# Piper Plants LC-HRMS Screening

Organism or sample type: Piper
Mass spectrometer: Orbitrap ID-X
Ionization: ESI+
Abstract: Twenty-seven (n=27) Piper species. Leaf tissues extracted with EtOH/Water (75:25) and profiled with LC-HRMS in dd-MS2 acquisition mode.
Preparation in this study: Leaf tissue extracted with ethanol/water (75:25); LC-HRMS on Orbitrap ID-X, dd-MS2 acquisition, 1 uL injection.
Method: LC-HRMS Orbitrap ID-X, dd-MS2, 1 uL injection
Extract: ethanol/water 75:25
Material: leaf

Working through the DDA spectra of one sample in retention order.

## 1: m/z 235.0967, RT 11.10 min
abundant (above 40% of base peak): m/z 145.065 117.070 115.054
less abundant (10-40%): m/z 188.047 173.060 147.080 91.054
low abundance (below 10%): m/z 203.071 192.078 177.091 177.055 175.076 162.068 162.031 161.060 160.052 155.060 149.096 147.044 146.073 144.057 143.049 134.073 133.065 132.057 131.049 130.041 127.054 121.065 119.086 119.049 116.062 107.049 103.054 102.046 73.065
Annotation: Composition C13H15O4+; not identified further. (p = 0.99).
Peak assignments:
91.054 = C7H7+
107.049 = C7H7O+
115.054 = C9H7+
117.070 = C9H9+
119.049 = C8H7O+
119.086 = C9H11+
127.054 = C10H7+
143.049 = C10H7O+
145.065 = C10H9O+
147.044 = C9H7O2+
147.080 = C10H11O+
173.060 = C11H9O2+
175.076 = C11H11O2+
177.091 = C11H13O2+
188.047 = C11H8O3+•

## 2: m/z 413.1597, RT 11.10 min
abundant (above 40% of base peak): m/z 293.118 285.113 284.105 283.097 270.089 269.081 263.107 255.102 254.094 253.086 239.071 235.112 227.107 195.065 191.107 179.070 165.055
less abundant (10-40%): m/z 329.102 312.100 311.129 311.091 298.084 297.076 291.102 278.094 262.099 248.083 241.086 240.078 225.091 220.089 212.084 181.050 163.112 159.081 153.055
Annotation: Ion formula probably C23H25O7+. (p = 0.86).
Peak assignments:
153.055 = C8H9O3+
159.081 = C11H11O+
163.112 = C11H15O+
165.055 = C9H9O3+
179.070 = C10H11O3+
181.050 = C9H9O4+
191.107 = C12H15O2+
195.065 = C10H11O4+
212.084 = C14H12O2+•
220.089 = C16H12O+•
225.091 = C15H13O2+
227.107 = C15H15O2+
235.112 = C17H15O+
239.071 = C15H11O3+
240.078 = C15H12O3+•
241.086 = C15H13O3+
248.083 = C17H12O2+•
253.086 = C16H13O3+
254.094 = C16H14O3+•
255.102 = C16H15O3+
262.099 = C18H14O2+•
263.107 = C18H15O2+
269.081 = C16H13O4+
270.089 = C16H14O4+•
278.094 = C18H14O3+•
283.097 = C17H15O4+
284.105 = C17H16O4+•
285.113 = C17H17O4+
291.102 = C19H15O3+
293.118 = C19H17O3+
297.076 = C17H13O5+
298.084 = C17H14O5+•
311.091 = C18H15O5+
311.129 = C19H19O4+
312.100 = C18H16O5+•
329.102 = C18H17O6+
Candidates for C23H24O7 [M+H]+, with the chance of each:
Purpactin C, COc1c(C(CC(C)C)OC(C)=O)ccc2c1C(=O)C1(O2)C(=O)C=C(C)C=C1C=O 10%
none of these 90%

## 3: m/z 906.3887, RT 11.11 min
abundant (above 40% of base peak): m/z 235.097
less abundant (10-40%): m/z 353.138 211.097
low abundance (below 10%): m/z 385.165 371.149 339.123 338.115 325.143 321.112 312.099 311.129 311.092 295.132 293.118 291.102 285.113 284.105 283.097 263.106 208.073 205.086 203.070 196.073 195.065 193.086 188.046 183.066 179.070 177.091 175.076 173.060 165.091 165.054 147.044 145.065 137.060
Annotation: No annotation.
